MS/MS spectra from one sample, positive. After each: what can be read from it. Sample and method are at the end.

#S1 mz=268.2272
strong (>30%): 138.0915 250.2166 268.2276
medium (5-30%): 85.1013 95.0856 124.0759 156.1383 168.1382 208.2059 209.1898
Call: Composition C16H30NO2+; not identified further. Retention time: 9.5 min.
Peaks:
- 85.1013 = C6H13+
- 95.0856 = C7H11+
- 124.0759 = C7H10NO+
- 138.0915 = C8H12NO+
- 156.1383 = C9H18NO+
- 168.1382 = C10H18NO+
- 208.2059 = C14H26N+ (C2H4O2 lost)
- 209.1898 = C14H25O+ (C2H5NO lost)
- 250.2166 = C16H28NO+ (H2O lost)
- 268.2276 = C16H30NO2+ (precursor)

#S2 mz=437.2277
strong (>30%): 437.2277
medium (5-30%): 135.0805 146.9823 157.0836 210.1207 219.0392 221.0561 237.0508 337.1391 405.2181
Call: Likely formula C18H39O8P ([M+Na]+, ion C18H39NaO8P+). Class: Organic phosphoric acids and derivatives. Retention time: 8.9 min.
Structure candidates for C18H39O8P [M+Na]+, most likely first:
- 0.36 bis(2-butoxyethyl) 2-(4-hydroxybutoxy)ethyl phosphate, CCCCOCCOP(=O)(OCCOCCCC)OCCOCCCCO
- 0.25 bis(2-butoxyethyl) 2-(3-hydroxybutoxy)ethyl phosphate, CCCCOCCOP(=O)(OCCOCCCC)OCCOCCC(C)O
- 0.04 bis(2-butoxyethyl) 2-(2-hydroxybutoxy)ethyl phosphate, CCCCOCCOP(=O)(OCCOCCCC)OCCOCC(O)CC (in silico)
- 0.35 none of these
Peaks:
- 135.0805 = C9H11O+
- 146.9823 = C2H5NaO4P+
- 157.0836 = C6H14NaO3+
- 219.0392 = C6H13NaO5P+
- 221.0561 = C6H15NaO5P+
- 237.0508 = C6H15NaO6P+
- 337.1391 = C12H27NaO7P+
- 437.2277 = C18H39NaO8P+ (precursor)

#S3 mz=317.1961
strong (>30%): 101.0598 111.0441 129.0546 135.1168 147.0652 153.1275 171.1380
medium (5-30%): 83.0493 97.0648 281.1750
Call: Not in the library, but it fragments like 3-hydroxydecanoyl glutamic acid (CCCCCCCC(O)CC(=O)NC(CCC(=O)O)C(=O)O) offset by -0.9952 = +CH -N. That gives C16H28O6 ([M+H]+). The link is tentative. Retention time: 8.6 min.
Peaks:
- 83.0493 = C5H7O+
- 97.0648 = C6H9O+
- 101.0598 = C5H9O2+
- 129.0546 = C6H9O3+
- 135.1168 = C10H15+
- 147.0652 = C6H11O4+
- 153.1275 = C10H17O+
- 281.1750 = C16H25O4+ (2 H2O lost)

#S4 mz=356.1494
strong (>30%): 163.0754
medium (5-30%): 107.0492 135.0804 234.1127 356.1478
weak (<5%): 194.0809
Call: Likely formula C20H21NO5 ([M+H]+, ion C20H22NO5+). Retention time: 9.2 min.
Peaks:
- 107.0492 = C7H7O+
- 135.0804 = C9H11O+
- 163.0754 = C10H11O2+
- 194.0809 = C10H12NO3+
- 234.1127 = C13H16NO3+
- 356.1478 = C20H22NO5+ (precursor)

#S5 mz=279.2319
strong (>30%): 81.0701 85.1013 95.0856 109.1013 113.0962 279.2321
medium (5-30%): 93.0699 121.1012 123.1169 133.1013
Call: Composition C18H31O2+; not identified further. Retention time: 8.9 min.
Peaks:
- 81.0701 = C6H9+
- 85.1013 = C6H13+
- 93.0699 = C7H9+
- 95.0856 = C7H11+
- 109.1013 = C8H13+
- 113.0962 = C7H13O+
- 121.1012 = C9H13+
- 123.1169 = C9H15+
- 133.1013 = C10H13+
- 279.2321 = C18H31O2+ (precursor)

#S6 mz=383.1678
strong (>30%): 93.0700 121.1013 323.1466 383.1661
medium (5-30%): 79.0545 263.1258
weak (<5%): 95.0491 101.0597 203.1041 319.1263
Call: Likely formula C17H28O8 ([M+Na]+, ion C17H28NaO8+). Class: Carboxylic acids and derivatives. Retention time: 8.7 min.
Structure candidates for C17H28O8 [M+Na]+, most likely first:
- 0.24 [5-acetyloxy-3,3-bis(2-acetyloxyethyl)pentyl] acetate, CC(=O)OCCC(CCOC(C)=O)(CCOC(C)=O)CCOC(C)=O
- 0.17 4,6,8-triacetyloxynonan-2-yl acetate, CC(=O)OC(C)CC(CC(CC(C)OC(C)=O)OC(C)=O)OC(C)=O
- 0.06 [(2R,3R,4R,5S)-3,4,5-triacetyloxynonan-2-yl] acetate, CCCCC(OC(C)=O)C(OC(C)=O)C(OC(C)=O)C(C)OC(C)=O
- 0.04 [(2S,3S,4R)-2,3,4-triacetyloxynonyl] acetate, CCCCCC(OC(C)=O)C(OC(C)=O)C(COC(C)=O)OC(C)=O
- 0.49 none of these
Peaks:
- 79.0545 = C6H7+
- 93.0700 = C7H9+
- 101.0597 = C5H9O2+
- 121.1013 = C9H13+
- 203.1041 = C11H16NaO2+
- 263.1258 = C13H20NaO4+
- 323.1466 = C15H24NaO6+ (C2H4O2 lost)
- 383.1661 = C17H28NaO8+ (precursor)

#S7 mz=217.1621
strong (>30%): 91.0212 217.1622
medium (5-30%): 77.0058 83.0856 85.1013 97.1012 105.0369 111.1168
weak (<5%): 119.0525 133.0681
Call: Likely formula C12H24OS ([M+H]+, ion C12H25OS+). Retention time: 8.6 min.
Peaks:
- 77.0058 = C2H5OS+
- 83.0856 = C6H11+
- 85.1013 = C6H13+
- 91.0212 = C3H7OS+
- 97.1012 = C7H13+
- 105.0369 = C4H9OS+
- 111.1168 = C8H15+
- 119.0525 = C5H11OS+ (C7H14 lost)
- 133.0681 = C6H13OS+ (C6H12 lost)
- 217.1622 = C12H25OS+ (precursor)

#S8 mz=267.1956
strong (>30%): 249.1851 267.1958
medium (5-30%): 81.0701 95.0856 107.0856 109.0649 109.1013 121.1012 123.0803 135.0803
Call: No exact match. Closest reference: FA 18:2;O3 ([M+H-2H2O]+ 293.2111), shifted by -26.0157 (-C2H2). That gives C16H27O3+. The scaffold is a hypothesis. Retention time: 9.2 min.
Peaks:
- 81.0701 = C6H9+
- 95.0856 = C7H11+
- 107.0856 = C8H11+
- 109.0649 = C7H9O+
- 109.1013 = C8H13+
- 121.1012 = C9H13+
- 123.0803 = C8H11O+
- 135.0803 = C9H11O+
- 249.1851 = C16H25O2+ (H2O lost)
- 267.1958 = C16H27O3+ (precursor)

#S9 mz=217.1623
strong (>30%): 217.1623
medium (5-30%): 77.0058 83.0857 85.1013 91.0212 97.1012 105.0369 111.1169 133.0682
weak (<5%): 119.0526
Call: Likely formula C12H24OS ([M+H]+, ion C12H25OS+). Retention time: 9.3 min.
Peaks:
- 77.0058 = C2H5OS+
- 83.0857 = C6H11+
- 85.1013 = C6H13+
- 91.0212 = C3H7OS+
- 97.1012 = C7H13+
- 105.0369 = C4H9OS+
- 111.1169 = C8H15+
- 119.0526 = C5H11OS+ (C7H14 lost)
- 133.0682 = C6H13OS+ (C6H12 lost)
- 217.1623 = C12H25OS+ (precursor)

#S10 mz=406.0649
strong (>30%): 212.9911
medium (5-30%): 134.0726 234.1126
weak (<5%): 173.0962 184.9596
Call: Likely formula C19H20BrNO4 ([M+H]+, ion C19H21BrNO4+). Retention time: 9.1 min.
Structure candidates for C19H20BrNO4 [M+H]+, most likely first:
- 0.12 CC(C)(c1ccc(OCC2CNC(=O)O2)cc1)c1ccc(O)c(Br)c1 (in silico)
- 0.88 none of these
Peaks:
- 134.0726 = C9H10O+•
- 212.9911 = C9H10BrO+
- 234.1126 = C13H16NO3+

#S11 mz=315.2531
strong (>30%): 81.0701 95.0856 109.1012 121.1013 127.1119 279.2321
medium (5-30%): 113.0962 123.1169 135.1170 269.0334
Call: Likely formula C18H34O4 ([M+H]+, ion C18H35O4+). Retention time: 8.9 min.
Structure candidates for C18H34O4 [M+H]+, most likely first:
- 0.10 18-hydroxy-(9,10)-epoxy-octadecanoate, O=C(O)CCCCCCCC1OC1CCCCCCCCO
- 0.90 none of these
Peaks:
- 81.0701 = C6H9+
- 95.0856 = C7H11+
- 109.1012 = C8H13+
- 113.0962 = C7H13O+
- 121.1013 = C9H13+
- 123.1169 = C9H15+
- 127.1119 = C8H15O+
- 135.1170 = C10H15+
- 279.2321 = C18H31O2+ (2 H2O lost)

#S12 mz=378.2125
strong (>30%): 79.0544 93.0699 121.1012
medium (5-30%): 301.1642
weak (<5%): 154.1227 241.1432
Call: Likely formula C17H28O8 ([M+NH4]+, ion C17H32NO8+). Class: Carboxylic acids and derivatives. Retention time: 8.7 min.
Structure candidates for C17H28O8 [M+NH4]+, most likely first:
- 0.21 4,6,8-triacetyloxynonan-2-yl acetate, CC(=O)OC(C)CC(CC(CC(C)OC(C)=O)OC(C)=O)OC(C)=O
- 0.14 [5-acetyloxy-3,3-bis(2-acetyloxyethyl)pentyl] acetate, CC(=O)OCCC(CCOC(C)=O)(CCOC(C)=O)CCOC(C)=O
- 0.06 [(2R,3R,4R,5S)-3,4,5-triacetyloxynonan-2-yl] acetate, CCCCC(OC(C)=O)C(OC(C)=O)C(OC(C)=O)C(C)OC(C)=O
- 0.59 none of these
Peaks:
- 79.0544 = C6H7+
- 93.0699 = C7H9+
- 121.1012 = C9H13+
- 241.1432 = C13H21O4+
- 301.1642 = C15H25O6+ (C2H7NO2 lost)

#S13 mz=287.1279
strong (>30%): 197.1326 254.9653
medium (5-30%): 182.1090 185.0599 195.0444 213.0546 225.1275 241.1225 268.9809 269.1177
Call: Composition C17H19O4+; not identified further. Retention time: 8.7 min.
Peaks:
- 182.1090 = C14H14+•
- 185.0599 = C12H9O2+
- 197.1326 = C15H17+ (C2H2O4 lost)
- 213.0546 = C13H9O3+ (C4H10O lost)
- 225.1275 = C16H17O+ (CH2O3 lost)
- 241.1225 = C16H17O2+ (CH2O2 lost)
- 269.1177 = C17H17O3+ (H2O lost)

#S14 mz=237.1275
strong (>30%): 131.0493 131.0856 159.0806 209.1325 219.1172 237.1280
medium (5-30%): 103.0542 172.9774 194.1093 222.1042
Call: Composition C17H17O+; not identified further. Retention time: 8.8 min.
Peaks:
- 103.0542 = C8H7+
- 131.0493 = C9H7O+
- 131.0856 = C10H11+
- 159.0806 = C11H11O+ (C6H6 lost)
- 194.1093 = C15H14+•
- 209.1325 = C16H17+ (CO lost)
- 219.1172 = C17H15+ (H2O lost)
- 222.1042 = C16H14O+•
- 237.1280 = C17H17O+ (precursor)

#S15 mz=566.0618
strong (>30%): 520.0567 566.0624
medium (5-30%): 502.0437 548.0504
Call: Ion C23H14FN7O8P+; neutral C23H13FN7O8P, RDBE 21; structure open. Retention time: 9.0 min.
Peaks:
- 520.0567 = C22H12FN7O6P+ (CH2O2 lost)
- 548.0504 = C23H12FN7O7P+ (H2O lost)
- 566.0624 = C23H14FN7O8P+ (precursor)

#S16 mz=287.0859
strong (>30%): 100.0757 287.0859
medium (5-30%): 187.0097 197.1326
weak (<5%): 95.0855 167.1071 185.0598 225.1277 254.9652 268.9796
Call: Unknown. Retention time: 8.7 min.

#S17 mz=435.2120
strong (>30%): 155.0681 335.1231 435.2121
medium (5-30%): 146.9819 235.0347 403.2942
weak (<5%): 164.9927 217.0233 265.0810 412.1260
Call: Level 3: related to the [M+Na]+ ion of a known compound, CCCCOCCOP(=O)(OCCOCCCC)OCCOCCC(C)O, with -H2 (-2.0157 Da). That gives C18H37O8P ([M+Na]+). The formula is firmer than the structure. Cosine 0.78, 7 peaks. Retention time: 9.4 min.
Peaks:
- 146.9819 = C2H5NaO4P+
- 155.0681 = C6H12NaO3+
- 164.9927 = C2H7NaO5P+
- 217.0233 = C6H11NaO5P+
- 235.0347 = C6H13NaO6P+
- 335.1231 = C12H25NaO7P+
- 435.2121 = C18H37NaO8P+ (precursor)

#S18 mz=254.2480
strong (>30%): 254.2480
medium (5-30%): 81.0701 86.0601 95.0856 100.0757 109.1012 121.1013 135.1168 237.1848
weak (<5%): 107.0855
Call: Composition C16H32NO+; not identified further. Retention time: 9.3 min.
Peaks:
- 81.0701 = C6H9+
- 86.0601 = C4H8NO+
- 95.0856 = C7H11+
- 100.0757 = C5H10NO+
- 107.0855 = C8H11+
- 109.1012 = C8H13+
- 121.1013 = C9H13+
- 135.1168 = C10H15+
- 254.2480 = C16H32NO+ (precursor)

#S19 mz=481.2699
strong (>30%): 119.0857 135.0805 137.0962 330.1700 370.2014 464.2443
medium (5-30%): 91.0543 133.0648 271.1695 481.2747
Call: Formula only (level 4): C28H33NO5, [M+NH4]+. Retention time: 8.7 min.
Peaks:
- 91.0543 = C7H7+
- 119.0857 = C9H11+
- 133.0648 = C9H9O+
- 135.0805 = C9H11O+
- 137.0962 = C9H13O+
- 271.1695 = C18H23O2+
- 330.1700 = C19H24NO4+
- 370.2014 = C22H28NO4+
- 464.2443 = C28H34NO5+ (NH3 lost)
- 481.2747 = C28H37N2O5+ (precursor)

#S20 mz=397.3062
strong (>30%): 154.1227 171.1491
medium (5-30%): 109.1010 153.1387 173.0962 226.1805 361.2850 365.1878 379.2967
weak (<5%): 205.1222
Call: Likely formula C22H40N2O4 ([M+H]+, ion C22H41N2O4+). Retention time: 8.7 min.
Structure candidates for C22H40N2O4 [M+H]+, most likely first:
- 0.11 NC(=O)CC1(CNC(=O)CCCCCCCCCCCC(=O)O)CCCCC1 (in silico)
- 0.89 none of these
Peaks:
- 109.1010 = C8H13+
- 153.1387 = C9H17N2+
- 154.1227 = C9H16NO+
- 171.1491 = C9H19N2O+
- 173.0962 = C12H13O+
- 205.1222 = C13H17O2+
- 226.1805 = C13H24NO2+
- 361.2850 = C22H37N2O2+ (2 H2O lost)
- 379.2967 = C22H39N2O3+ (H2O lost)

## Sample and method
MS platform: Q Exactive
This injection: run type: blank
Study: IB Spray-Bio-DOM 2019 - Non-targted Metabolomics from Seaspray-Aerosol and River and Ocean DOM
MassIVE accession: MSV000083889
